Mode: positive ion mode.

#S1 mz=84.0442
peak 56.0500 / 0.26 [C3H6N+]
peak 66.9502 / 0.08
peak 84.0447 / 1.00 [C4H6NO+ (precursor)]
Call: Ion formula C4H6NO+; adduct and structure open. Observed at 32.4 min. Energy setting: 53.

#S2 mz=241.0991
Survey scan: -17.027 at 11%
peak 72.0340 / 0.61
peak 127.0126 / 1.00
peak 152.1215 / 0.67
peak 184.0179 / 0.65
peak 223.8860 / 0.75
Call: Not annotated. Observed at 29.9 min. Energy setting: 53.

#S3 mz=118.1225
peak 55.0547 / 0.34 [C4H7+]
peak 58.0656 / 0.58 [C3H8N+]
peak 59.0496 / 0.10 [C3H7O+]
peak 59.0734 / 0.19
peak 72.0811 / 1.00 [C4H10N+]
peak 73.0289 / 0.10
Call: Ion formula C6H16NO+; adduct and structure open. Class: Organonitrogen compounds. Observed at 30.1 min. Energy setting: 53.
Possible structures for C6H16NO [M]+ (probability): 2-methylcholine, CC(O)C[N+](C)(C)C, p=0.10; something else, p=0.90

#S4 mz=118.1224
peak 55.0546 / 0.55 [C4H7+]
peak 58.0656 / 0.39 [C3H8N+]
peak 59.0734 / 0.14
peak 65.9822 / 0.15
peak 72.0810 / 1.00 [C4H10N+]
Call: Ion formula C6H16NO+; adduct and structure open. Class: Organonitrogen compounds. Observed at 31.4 min. Energy setting: 53.
Possible structures for C6H16NO [M]+ (probability): 2-methylcholine, CC(O)C[N+](C)(C)C, p=0.10; something else, p=0.90

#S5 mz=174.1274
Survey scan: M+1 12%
peak 91.0544 / 0.42 [C7H7+]
peak 130.0647 / 0.50 [C9H8N+]
peak 144.0817 / 0.49 [C10H10N+]
peak 174.1284 / 1.00 [C12H16N+ (precursor)]
Call: Ion formula C12H16N+; adduct and structure open. Observed at 32.0 min. Energy setting: 53.

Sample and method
Sample origin: Rattus norvegicus
Acquired on: Thermo Q Exactive Orbitrap
Preparation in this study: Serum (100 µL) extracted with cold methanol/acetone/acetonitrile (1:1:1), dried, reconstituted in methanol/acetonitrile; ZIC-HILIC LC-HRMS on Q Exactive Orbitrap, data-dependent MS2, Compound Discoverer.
Sample metadata: treatment: vehicle (saline); health: control (group housed); material: serum; time: 3 weeks treatment; chromatography: HILIC; SeQuant ZIC-HILIC (150 x 2.1mm,5um)
Data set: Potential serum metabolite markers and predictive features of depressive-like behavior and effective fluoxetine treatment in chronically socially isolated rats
